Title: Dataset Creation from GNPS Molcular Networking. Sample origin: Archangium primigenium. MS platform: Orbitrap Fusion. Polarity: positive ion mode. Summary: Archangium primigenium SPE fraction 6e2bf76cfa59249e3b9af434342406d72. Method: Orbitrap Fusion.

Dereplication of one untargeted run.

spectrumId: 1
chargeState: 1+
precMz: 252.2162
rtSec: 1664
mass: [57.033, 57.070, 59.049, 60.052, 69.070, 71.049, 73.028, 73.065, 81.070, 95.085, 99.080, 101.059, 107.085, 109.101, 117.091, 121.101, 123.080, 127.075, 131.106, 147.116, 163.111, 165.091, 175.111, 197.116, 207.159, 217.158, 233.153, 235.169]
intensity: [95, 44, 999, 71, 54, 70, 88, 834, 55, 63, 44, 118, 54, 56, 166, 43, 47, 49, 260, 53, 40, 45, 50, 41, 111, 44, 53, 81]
ion: ["C3H5O+", "C4H9+", "C3H7O+", null, "C5H9+", "C4H7O+", "C3H5O2+", "C4H9O+", "C6H9+", "C7H11+", "C6H11O+", "C5H9O2+", "C8H11+", "C8H13+", "C6H13O2+", "C9H13+", "C8H11O+", "C7H11O2+", "C7H15O2+", null, null, null, null, null, "C10H23O4+ (loss of C2H7N)", null, null, null]
Call: Ion C12H30NO4+, likely [M+NH4]+ of C12H26O4; structure open. Likely class: Organooxygen compounds. Estimated probability 0.96.

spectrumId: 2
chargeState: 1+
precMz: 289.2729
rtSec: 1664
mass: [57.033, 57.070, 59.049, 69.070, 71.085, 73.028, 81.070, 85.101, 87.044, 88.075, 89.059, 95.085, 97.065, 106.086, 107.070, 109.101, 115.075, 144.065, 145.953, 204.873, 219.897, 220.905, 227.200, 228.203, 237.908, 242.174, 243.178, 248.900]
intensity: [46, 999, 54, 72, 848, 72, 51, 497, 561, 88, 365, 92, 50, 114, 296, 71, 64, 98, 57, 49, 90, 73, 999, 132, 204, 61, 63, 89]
ion: ["C3H5O+", "C4H9+", "C3H7O+", "C5H9+", "C5H11+", "C3H5O2+", "C6H9+", "C6H13+", "C4H7O2+", null, null, "C7H11+", "C6H9O+", null, "C4H11O3+", "C8H13+", "C6H11O2+", null, null, null, null, null, "C14H27O2+ (loss of C3H10O)", null, null, null, null, null]
Call: Ion C17H37O3+, likely [M+H]+ of C17H36O3; structure open. Estimated probability 0.94.

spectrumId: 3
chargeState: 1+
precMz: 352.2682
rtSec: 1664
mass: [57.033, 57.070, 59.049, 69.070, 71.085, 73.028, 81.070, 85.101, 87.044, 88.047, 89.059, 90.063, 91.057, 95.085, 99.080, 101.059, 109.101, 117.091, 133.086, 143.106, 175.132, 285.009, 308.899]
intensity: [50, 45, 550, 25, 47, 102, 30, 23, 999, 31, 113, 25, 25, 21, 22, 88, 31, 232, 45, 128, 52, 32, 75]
ion: ["C3H5O+", "C4H9+", "C3H7O+", null, "C5H11+", "C3H5O2+", null, null, "C4H7O2+", null, "C4H9O2+", null, null, null, null, "C5H9O2+", null, "C6H13O2+", "C6H13O3+", "C8H15O2+", "C9H19O3+", null, null]
Call: Ion C17H38NO6+, likely [M+NH4]+ of C17H34O6; structure open. Estimated probability 0.99.

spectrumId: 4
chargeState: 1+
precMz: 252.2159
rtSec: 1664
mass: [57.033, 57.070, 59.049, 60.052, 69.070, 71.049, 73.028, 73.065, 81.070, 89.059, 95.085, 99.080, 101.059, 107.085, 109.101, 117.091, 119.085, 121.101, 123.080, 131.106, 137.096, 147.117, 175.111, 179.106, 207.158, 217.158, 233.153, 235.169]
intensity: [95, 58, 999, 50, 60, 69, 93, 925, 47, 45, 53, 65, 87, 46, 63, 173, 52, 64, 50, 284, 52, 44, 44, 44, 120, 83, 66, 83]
ion: ["C3H5O+", "C4H9+", "C3H7O+", null, "C5H9+", "C4H7O+", "C3H5O2+", "C4H9O+", "C6H9+", "C4H9O2+", "C7H11+", "C6H11O+", "C5H9O2+", "C8H11+", "C8H13+", "C6H13O2+", "C9H11+", "C9H13+", "C8H11O+", "C7H15O2+", "C9H13O+", null, null, null, "C10H23O4+ (loss of C2H7N)", null, null, null]
Call: Ion C12H30NO4+, likely [M+NH4]+ of C12H26O4; structure open. Likely class: Organooxygen compounds. Estimated probability 0.96.

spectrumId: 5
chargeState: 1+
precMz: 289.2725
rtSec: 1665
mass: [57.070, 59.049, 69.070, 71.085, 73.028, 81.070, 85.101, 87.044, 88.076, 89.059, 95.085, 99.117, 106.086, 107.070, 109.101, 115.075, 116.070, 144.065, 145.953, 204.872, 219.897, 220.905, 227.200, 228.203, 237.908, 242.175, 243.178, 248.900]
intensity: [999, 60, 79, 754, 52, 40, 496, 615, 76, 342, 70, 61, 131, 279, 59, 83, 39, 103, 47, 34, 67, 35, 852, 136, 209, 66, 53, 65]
ion: ["C4H9+", "C3H7O+", "C5H9+", "C5H11+", "C3H5O2+", null, "C6H13+", "C4H7O2+", null, null, "C7H11+", "C7H15+", null, "C4H11O3+", "C8H13+", "C6H11O2+", null, null, null, null, null, null, "C14H27O2+ (loss of C3H10O)", null, null, null, null, null]
Call: Ion C17H37O3+, likely [M+H]+ of C17H36O3; structure open. Estimated probability 0.94.

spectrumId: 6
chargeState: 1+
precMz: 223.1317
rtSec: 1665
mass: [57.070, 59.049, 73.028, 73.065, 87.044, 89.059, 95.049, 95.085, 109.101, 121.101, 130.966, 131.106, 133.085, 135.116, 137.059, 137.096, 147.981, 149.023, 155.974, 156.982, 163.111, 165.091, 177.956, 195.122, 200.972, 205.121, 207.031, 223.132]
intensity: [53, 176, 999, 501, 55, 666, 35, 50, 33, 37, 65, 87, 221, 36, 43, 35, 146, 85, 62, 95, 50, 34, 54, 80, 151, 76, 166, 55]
ion: ["C4H9+", "C3H7O+", "C3H5O2+", "C4H9O+", "C4H7O2+", null, null, "C7H11+", null, null, null, "C7H15O2+ (loss of C6H4O)", null, null, "C8H9O2+ (loss of C5H10O)", null, null, null, null, null, "C11H15O+ (loss of C2H4O2)", null, null, null, null, "C13H17O2+ (loss of H2O)", null, "C13H19O3+ precursor"]
Call: Ion C13H19O3+, likely [M+H]+ of C13H18O3; structure open. Estimated probability 0.93.

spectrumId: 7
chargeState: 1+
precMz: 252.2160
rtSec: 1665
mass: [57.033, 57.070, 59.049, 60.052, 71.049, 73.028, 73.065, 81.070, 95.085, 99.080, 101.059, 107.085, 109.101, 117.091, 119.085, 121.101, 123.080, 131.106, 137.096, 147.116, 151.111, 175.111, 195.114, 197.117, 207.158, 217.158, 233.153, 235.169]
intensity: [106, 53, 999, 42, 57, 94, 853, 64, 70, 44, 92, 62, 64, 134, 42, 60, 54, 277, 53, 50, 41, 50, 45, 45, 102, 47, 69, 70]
ion: ["C3H5O+", "C4H9+", "C3H7O+", null, "C4H7O+", "C3H5O2+", "C4H9O+", "C6H9+", "C7H11+", "C6H11O+", "C5H9O2+", "C8H11+", "C8H13+", "C6H13O2+", "C9H11+", "C9H13+", "C8H11O+", "C7H15O2+", "C9H13O+", null, null, null, null, null, "C10H23O4+ (loss of C2H7N)", null, null, null]
Call: Ion C12H30NO4+, likely [M+NH4]+ of C12H26O4; structure open. Likely class: Organooxygen compounds. Estimated probability 0.96.

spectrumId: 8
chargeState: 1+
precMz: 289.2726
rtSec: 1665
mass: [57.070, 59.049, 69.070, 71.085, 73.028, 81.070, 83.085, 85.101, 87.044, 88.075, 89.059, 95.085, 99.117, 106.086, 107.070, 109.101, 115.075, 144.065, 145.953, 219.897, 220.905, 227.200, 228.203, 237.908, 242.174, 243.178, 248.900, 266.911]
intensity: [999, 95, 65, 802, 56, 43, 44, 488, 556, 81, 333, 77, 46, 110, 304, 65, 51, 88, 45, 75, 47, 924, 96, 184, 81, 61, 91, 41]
ion: ["C4H9+", "C3H7O+", "C5H9+", "C5H11+", "C3H5O2+", "C6H9+", "C6H11+", "C6H13+", "C4H7O2+", null, null, "C7H11+", "C7H15+", null, "C4H11O3+", "C8H13+", "C6H11O2+", null, null, null, null, "C14H27O2+ (loss of C3H10O)", null, null, null, null, null, null]
Call: Ion C17H37O3+, likely [M+H]+ of C17H36O3; structure open. Estimated probability 0.94.

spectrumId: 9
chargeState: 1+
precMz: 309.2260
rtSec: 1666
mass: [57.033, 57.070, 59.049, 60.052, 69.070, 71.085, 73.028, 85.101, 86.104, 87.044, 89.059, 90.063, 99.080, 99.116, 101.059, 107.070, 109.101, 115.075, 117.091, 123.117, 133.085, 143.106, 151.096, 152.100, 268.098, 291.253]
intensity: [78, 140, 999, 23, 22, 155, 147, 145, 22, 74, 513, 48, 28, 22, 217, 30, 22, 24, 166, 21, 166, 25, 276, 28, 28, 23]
ion: ["C3H5O+", "C4H9+", "C3H7O+", null, null, "C5H11+", "C3H5O2+", "C6H13+", null, "C4H7O2+", "C4H9O2+", null, null, null, "C5H9O2+", null, null, null, "C6H13O2+", null, "C6H13O3+", null, "C6H15O4+", null, null, null]
Call: Ion C15H33O6+, likely [M+H]+ of C15H32O6; structure open. Likely class: Organooxygen compounds. Estimated probability 0.99.

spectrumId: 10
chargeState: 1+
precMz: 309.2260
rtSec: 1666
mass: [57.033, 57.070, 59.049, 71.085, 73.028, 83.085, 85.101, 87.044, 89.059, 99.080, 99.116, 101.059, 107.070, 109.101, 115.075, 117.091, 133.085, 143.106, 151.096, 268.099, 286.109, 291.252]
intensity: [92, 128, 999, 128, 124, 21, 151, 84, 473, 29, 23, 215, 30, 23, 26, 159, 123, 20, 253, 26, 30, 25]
ion: ["C3H5O+", "C4H9+", "C3H7O+", "C5H11+", "C3H5O2+", null, "C6H13+", "C4H7O2+", "C4H9O2+", null, null, "C5H9O2+", null, null, null, "C6H13O2+", "C6H13O3+", null, "C6H15O4+", null, null, null]
Call: Ion C15H33O6+, likely [M+H]+ of C15H32O6; structure open. Likely class: Organooxygen compounds. Estimated probability 0.99.

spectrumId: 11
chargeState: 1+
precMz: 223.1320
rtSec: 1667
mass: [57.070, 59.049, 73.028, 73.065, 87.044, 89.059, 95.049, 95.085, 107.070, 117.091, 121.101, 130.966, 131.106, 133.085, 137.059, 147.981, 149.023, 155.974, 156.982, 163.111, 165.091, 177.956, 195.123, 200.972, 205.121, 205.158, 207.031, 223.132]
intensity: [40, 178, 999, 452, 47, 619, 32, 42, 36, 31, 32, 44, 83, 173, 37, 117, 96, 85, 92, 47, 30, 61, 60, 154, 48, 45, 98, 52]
ion: ["C4H9+", "C3H7O+", "C3H5O2+", "C4H9O+", "C4H7O2+", null, null, "C7H11+", null, null, null, null, "C7H15O2+ (loss of C6H4O)", null, null, null, null, null, null, "C11H15O+ (loss of C2H4O2)", null, null, null, null, "C13H17O2+ (loss of H2O)", null, null, "C13H19O3+ precursor"]
Call: Ion C13H19O3+, likely [M+H]+ of C13H18O3; structure open. Estimated probability 0.92.

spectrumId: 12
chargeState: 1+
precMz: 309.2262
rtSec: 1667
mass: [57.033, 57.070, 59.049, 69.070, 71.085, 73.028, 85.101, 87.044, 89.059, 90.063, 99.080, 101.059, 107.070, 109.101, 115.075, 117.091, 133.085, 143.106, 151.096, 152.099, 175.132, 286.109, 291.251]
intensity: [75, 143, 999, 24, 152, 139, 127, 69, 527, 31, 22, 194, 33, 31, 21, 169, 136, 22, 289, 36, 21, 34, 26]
ion: ["C3H5O+", "C4H9+", "C3H7O+", null, "C5H11+", "C3H5O2+", "C6H13+", "C4H7O2+", "C4H9O2+", null, null, "C5H9O2+", null, null, null, "C6H13O2+", "C6H13O3+", null, "C6H15O4+", null, null, null, null]
Call: Ion C15H33O6+, likely [M+H]+ of C15H32O6; structure open. Likely class: Organooxygen compounds. Estimated probability 0.99.

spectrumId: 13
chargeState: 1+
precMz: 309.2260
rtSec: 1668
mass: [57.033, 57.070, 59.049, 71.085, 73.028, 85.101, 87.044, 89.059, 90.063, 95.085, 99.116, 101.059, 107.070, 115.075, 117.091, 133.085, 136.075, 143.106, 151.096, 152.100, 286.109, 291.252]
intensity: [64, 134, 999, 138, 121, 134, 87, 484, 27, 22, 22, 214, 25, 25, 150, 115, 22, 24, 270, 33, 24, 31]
ion: ["C3H5O+", "C4H9+", "C3H7O+", "C5H11+", "C3H5O2+", "C6H13+", "C4H7O2+", "C4H9O2+", null, null, null, "C5H9O2+", null, null, "C6H13O2+", "C6H13O3+", null, null, "C6H15O4+", null, null, null]
Call: Ion C15H33O6+, likely [M+H]+ of C15H32O6; structure open. Likely class: Organooxygen compounds. Estimated probability 0.99.

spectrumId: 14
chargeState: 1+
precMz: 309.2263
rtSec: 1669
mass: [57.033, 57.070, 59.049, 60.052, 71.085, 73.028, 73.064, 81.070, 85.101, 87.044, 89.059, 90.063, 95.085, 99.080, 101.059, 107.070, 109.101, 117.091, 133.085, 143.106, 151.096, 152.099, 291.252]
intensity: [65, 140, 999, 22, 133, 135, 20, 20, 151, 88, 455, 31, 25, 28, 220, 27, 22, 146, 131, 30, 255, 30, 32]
ion: ["C3H5O+", "C4H9+", "C3H7O+", null, "C5H11+", "C3H5O2+", null, null, "C6H13+", "C4H7O2+", "C4H9O2+", null, null, null, "C5H9O2+", null, null, "C6H13O2+", "C6H13O3+", null, "C6H15O4+", null, null]
Call: Ion C15H33O6+, likely [M+H]+ of C15H32O6; structure open. Likely class: Organooxygen compounds. Estimated probability 0.99.

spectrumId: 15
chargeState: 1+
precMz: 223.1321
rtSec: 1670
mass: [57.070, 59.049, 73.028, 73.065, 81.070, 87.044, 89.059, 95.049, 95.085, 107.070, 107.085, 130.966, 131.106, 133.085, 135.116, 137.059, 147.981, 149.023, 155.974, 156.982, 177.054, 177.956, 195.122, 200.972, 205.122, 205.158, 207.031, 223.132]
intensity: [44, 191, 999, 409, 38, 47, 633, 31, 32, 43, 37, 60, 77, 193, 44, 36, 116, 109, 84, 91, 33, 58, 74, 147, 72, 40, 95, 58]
ion: ["C4H9+", "C3H7O+", "C3H5O2+", "C4H9O+", null, "C4H7O2+", null, null, null, "C4H11O3+", null, null, "C7H15O2+ (loss of C6H4O)", null, "C10H15+ (loss of C3H4O3)", null, null, null, null, null, null, null, null, null, "C13H17O2+ (loss of H2O)", null, null, "C13H19O3+ precursor"]
Call: Ion C13H19O3+, likely [M+H]+ of C13H18O3; structure open. Estimated probability 0.92.

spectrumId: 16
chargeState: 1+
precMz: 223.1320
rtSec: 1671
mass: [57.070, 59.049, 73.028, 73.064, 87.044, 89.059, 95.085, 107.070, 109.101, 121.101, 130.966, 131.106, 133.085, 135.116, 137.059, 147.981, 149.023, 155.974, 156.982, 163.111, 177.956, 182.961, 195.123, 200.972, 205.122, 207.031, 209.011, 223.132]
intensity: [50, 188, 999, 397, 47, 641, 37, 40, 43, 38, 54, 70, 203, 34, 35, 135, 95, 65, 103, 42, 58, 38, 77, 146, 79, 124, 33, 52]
ion: ["C4H9+", "C3H7O+", "C3H5O2+", "C4H9O+", "C4H7O2+", null, null, null, "C8H13+", null, null, "C7H15O2+ (loss of C6H4O)", null, null, null, null, null, null, null, "C11H15O+ (loss of C2H4O2)", null, null, null, null, "C13H17O2+ (loss of H2O)", null, null, "C13H19O3+ precursor"]
Call: Ion C13H19O3+, likely [M+H]+ of C13H18O3; structure open. Estimated probability 0.92.

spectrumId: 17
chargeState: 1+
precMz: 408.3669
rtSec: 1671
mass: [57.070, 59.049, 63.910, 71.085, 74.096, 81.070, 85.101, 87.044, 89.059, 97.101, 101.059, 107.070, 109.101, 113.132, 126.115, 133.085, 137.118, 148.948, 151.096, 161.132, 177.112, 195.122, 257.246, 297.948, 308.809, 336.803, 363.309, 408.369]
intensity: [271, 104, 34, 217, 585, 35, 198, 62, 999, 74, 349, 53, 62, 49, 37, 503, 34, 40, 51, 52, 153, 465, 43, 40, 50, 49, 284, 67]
ion: ["C4H9+", "C3H7O+", null, "C5H11+", null, null, "C6H13+", "C4H7O2+", null, "C7H13+", "C5H9O2+", "C4H11O3+", "C8H13+", "C8H17+", null, null, null, null, "C6H15O4+", "C12H17+", null, "C8H19O5+", null, null, null, null, "C20H43O5+ (loss of C2H7N)", "C22H50NO5+ precursor"]
Call: The ion is C22H50NO5+. Estimated probability 0.92.

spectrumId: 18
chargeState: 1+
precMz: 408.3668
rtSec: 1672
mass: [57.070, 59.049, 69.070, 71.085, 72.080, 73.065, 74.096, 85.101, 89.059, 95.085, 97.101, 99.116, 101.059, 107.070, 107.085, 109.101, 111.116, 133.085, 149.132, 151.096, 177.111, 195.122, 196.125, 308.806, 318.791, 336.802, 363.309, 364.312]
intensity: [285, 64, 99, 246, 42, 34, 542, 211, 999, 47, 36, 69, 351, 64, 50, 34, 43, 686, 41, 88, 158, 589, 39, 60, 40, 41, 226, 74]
ion: ["C4H9+", "C3H7O+", "C5H9+", "C5H11+", null, null, null, "C6H13+", null, "C7H11+", null, "C7H15+", "C5H9O2+", "C4H11O3+", "C8H11+", null, "C8H15+", null, "C11H17+", "C6H15O4+", null, "C8H19O5+", null, null, null, null, "C20H43O5+ (loss of C2H7N)", null]
Call: The ion is C22H50NO5+. Estimated probability 0.92.

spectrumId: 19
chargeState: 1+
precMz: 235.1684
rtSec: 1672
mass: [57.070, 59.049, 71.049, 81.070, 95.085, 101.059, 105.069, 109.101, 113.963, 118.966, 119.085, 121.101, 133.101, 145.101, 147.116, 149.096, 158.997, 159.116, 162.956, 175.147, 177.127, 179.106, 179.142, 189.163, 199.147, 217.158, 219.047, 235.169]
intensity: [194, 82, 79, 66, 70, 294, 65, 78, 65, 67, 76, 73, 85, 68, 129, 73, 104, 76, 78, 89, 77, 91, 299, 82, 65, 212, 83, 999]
ion: ["C4H9+", "C3H7O+", "C4H7O+", "C6H9+", "C7H11+", "C5H9O2+", "C8H9+", "C8H13+", null, null, "C9H11+", "C9H13+", "C10H13+", "C11H13+ (loss of C4H10O2)", "C11H15+ (loss of C4H8O2)", "C10H13O+ (loss of C5H10O)", null, "C12H15+ (loss of C3H8O2)", null, "C13H19+ (loss of C2H4O2)", "C12H17O+ (loss of C3H6O)", "C11H15O2+ (loss of C4H8)", "C12H19O+ (loss of C3H4O)", "C14H21+ (loss of CH2O2)", "C15H19+ (loss of 2 H2O)", "C15H21O+ (loss of H2O)", null, "C15H23O2+ precursor"]
Call: The ion is C15H23O2+. Estimated probability 1.00.

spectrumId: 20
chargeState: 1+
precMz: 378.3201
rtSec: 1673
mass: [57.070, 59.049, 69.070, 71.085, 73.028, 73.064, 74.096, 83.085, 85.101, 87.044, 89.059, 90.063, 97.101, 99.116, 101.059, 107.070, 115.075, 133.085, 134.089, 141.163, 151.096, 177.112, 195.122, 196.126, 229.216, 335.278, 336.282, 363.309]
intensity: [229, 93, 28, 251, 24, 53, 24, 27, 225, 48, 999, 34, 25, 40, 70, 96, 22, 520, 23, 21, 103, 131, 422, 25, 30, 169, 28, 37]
ion: ["C4H9+", "C3H7O+", null, "C5H11+", null, "C4H9O+", null, null, "C6H13+", "C4H7O2+", null, null, null, "C7H15+", "C5H9O2+", "C4H11O3+", null, null, null, null, "C6H15O4+", null, "C8H19O5+", null, null, "C18H39O5+ (loss of C2H5N)", null, null]
Call: The ion is C20H44NO5+. Likely class: Organooxygen compounds. Estimated probability 0.99.
